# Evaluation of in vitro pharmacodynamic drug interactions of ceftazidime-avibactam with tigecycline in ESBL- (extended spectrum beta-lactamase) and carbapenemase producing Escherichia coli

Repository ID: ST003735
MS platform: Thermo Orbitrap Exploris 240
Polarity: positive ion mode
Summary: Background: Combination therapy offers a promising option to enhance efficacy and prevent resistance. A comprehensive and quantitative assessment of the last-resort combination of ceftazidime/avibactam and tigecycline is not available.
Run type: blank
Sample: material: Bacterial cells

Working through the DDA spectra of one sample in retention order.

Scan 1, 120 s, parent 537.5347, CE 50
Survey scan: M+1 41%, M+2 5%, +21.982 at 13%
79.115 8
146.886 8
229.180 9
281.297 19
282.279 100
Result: Ion formula C34H69N2O2+; adduct and structure open.
Fragment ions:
282.279: C18H36NO+

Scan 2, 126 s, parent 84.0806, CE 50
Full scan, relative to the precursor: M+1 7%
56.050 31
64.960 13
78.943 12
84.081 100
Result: Ion formula C5H10N+; adduct and structure open. Possibly formed in the source.
Fragment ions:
56.050: C3H6N+ loss of C2H4
84.081: C5H10N+ (precursor)

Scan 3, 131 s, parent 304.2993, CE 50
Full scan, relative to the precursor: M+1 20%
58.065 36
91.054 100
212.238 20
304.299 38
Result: Ion formula C21H38N+; adduct and structure open. Likely class: Benzene and substituted derivatives.
Fragment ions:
58.065: C3H8N+
91.054: C7H7+
212.238: C14H30N+ loss of C7H8
304.299: C21H38N+ (precursor)

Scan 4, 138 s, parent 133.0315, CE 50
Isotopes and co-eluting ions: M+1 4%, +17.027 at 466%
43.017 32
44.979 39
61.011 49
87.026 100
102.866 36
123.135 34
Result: Ion formula C5H9O2S+; adduct and structure open.
Fragment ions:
43.017: C2H3O+ loss of C3H6OS
44.979: CHS+ loss of C4H8O2
61.011: C2H5S+ loss of C3H4O2
87.026: C4H7S+ loss of CH2O2

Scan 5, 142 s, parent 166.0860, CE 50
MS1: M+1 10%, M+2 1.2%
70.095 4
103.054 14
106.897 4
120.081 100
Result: Likely formula C9H11NO2 ([M+H]+, ion C9H12NO2+).
Ranked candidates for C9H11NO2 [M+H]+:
26% Phenylalanine, NC(Cc1ccccc1)C(=O)O
4% Atrolactamide, CC(O)(C(N)=O)c1ccccc1
70% something else
Fragment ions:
103.054: C8H7+ loss of CH5NO2
120.081: C8H10N+ loss of CH2O2

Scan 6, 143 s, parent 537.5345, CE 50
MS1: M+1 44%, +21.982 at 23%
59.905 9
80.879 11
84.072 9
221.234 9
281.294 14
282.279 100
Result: Ion formula C34H69N2O2+; adduct and structure open.
Ranked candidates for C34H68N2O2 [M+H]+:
43% N-[2-(hexadecanoylamino)ethyl]hexadecanamide, CCCCCCCCCCCCCCCC(=O)NCCNC(=O)CCCCCCCCCCCCCCC
7% 2-hexyl-N-[2-(2-hexyldecanoylamino)ethyl]decanamide, CCCCCCCCC(CCCCCC)C(=O)NCCNC(=O)C(CCCCCC)CCCCCCCC
50% something else
Fragment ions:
281.294: C18H37N2+
282.279: C18H36NO+

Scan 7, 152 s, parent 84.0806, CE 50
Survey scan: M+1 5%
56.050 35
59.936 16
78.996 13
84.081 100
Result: Ion formula C5H10N+; adduct and structure open.
Ranked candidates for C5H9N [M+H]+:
13% Pentanenitrile, CCCCC#N
3% 2-Methylbutyronitrile, CCC(C)C#N
84% something else
Fragment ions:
56.050: C3H6N+ loss of C2H4
84.081: C5H10N+ (precursor)

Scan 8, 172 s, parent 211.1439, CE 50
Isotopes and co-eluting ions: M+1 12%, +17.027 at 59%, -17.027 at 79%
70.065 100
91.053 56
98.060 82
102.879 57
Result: Ion formula C11H19N2O2+; adduct and structure open. Likely class: Carboxylic acids and derivatives.
Ranked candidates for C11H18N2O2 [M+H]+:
32% Cyclo(proline-leucine), CC(C)CC1NC(=O)C2CCCN2C1=O
68% something else
Fragment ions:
70.065: C4H8N+
91.053: C7H7+
98.060: C5H8NO+

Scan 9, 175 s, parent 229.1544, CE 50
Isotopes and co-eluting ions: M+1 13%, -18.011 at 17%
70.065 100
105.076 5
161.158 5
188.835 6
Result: Ion formula C11H21N2O3+; adduct and structure open.
Fragment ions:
70.065: C4H8N+

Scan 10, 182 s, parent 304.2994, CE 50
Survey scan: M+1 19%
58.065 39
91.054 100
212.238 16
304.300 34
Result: Ion formula C21H38N+; adduct and structure open. Likely class: Benzene and substituted derivatives.
Fragment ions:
58.065: C3H8N+
91.054: C7H7+
212.238: C14H30N+ loss of C7H8
304.300: C21H38N+ (precursor)

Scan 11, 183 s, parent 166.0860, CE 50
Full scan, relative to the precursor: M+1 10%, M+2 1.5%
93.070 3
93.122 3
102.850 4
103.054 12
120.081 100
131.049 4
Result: Phenylalanine, NC(Cc1ccccc1)C(=O)O; C9H11NO2, [M+H]+. No standard was run. Likely class: Carboxylic acids and derivatives.
Ranked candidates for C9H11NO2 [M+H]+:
94% Phenylalanine, NC(Cc1ccccc1)C(=O)O
6% something else
Fragment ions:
103.054: C8H7+ loss of CH5NO2
120.081: C8H10N+ phenylalanine immonium
131.049: C9H7O+ loss of H2O + NH3

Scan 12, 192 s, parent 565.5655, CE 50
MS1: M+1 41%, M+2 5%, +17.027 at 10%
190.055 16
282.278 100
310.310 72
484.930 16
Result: Ion formula C36H73N2O2+; adduct and structure open.
Ranked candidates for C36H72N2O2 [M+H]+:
18% N-[2-(hexadecanoylamino)ethyl]octadecanamide, CCCCCCCCCCCCCCCCCC(=O)NCCNC(=O)CCCCCCCCCCCCCCC
4% N-[4-(hexadecanoylamino)butyl]hexadecanamide, CCCCCCCCCCCCCCCC(=O)NCCCCNC(=O)CCCCCCCCCCCCCCC
78% something else
Fragment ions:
282.278: C18H36NO+
310.310: C20H40NO+

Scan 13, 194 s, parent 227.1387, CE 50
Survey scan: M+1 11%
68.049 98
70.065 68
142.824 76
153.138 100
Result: Ion formula C11H19N2O3+; adduct and structure open.
Fragment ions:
68.049: C4H6N+
70.065: C4H8N+
153.138: C9H17N2+ loss of C2H2O3

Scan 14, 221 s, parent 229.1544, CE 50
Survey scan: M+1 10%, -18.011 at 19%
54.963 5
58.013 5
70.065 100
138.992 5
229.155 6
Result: Ion formula C11H21N2O3+; adduct and structure open. Likely class: Carboxylic acids and derivatives.
Fragment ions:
70.065: C4H8N+
229.155: C11H21N2O3+ (precursor)

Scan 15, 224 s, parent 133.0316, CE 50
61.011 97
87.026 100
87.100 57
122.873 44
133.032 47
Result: Ion formula C5H9O2S+; adduct and structure open.
Fragment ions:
61.011: C2H5S+ loss of C3H4O2
87.026: C4H7S+ loss of CH2O2
133.032: C5H9O2S+ (precursor)

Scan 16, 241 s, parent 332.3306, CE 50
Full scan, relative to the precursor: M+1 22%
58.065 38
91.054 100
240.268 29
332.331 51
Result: Ion formula C23H42N+; adduct and structure open. Likely class: Benzene and substituted derivatives.
Fragment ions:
58.065: C3H8N+
91.054: C7H7+
240.268: C16H34N+ loss of C7H8
332.331: C23H42N+ (precursor)

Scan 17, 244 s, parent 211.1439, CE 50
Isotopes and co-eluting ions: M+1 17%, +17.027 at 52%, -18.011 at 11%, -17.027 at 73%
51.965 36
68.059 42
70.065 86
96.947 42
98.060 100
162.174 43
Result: Ion formula C11H19N2O2+; adduct and structure open. Likely class: Carboxylic acids and derivatives.
Ranked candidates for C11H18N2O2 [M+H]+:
26% Cyclo(proline-leucine), CC(C)CC1NC(=O)C2CCCN2C1=O
74% something else
Fragment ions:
70.065: C4H8N+
98.060: C5H8NO+

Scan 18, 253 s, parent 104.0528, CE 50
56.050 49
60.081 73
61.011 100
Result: Likely formula C4H9NS ([M+H]+, ion C4H10NS+).
Ranked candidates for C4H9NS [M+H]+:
14% CSCCC=N (in silico)
8% 1-(methylsulfanylmethyl)aziridine, CSCN1CC1
7% N-(methylsulfanylmethyl)ethenamine, C=CNCSC
71% something else
Fragment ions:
56.050: C3H6N+ loss of CH4S
60.081: C3H10N+ loss of CS
61.011: C2H5S+ loss of C2H5N

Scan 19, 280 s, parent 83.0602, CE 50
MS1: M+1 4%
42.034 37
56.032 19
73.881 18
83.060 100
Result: Ion formula C4H7N2+; adduct and structure open.
Fragment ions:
42.034: C2H4N+ loss of C2H3N
83.060: C4H7N2+ (precursor)

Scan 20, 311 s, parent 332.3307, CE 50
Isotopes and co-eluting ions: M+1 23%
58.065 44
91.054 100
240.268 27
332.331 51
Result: Ion formula C23H42N+; adduct and structure open. Likely class: Benzene and substituted derivatives.
Fragment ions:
58.065: C3H8N+
91.054: C7H7+
240.268: C16H34N+ loss of C7H8
332.331: C23H42N+ (precursor)
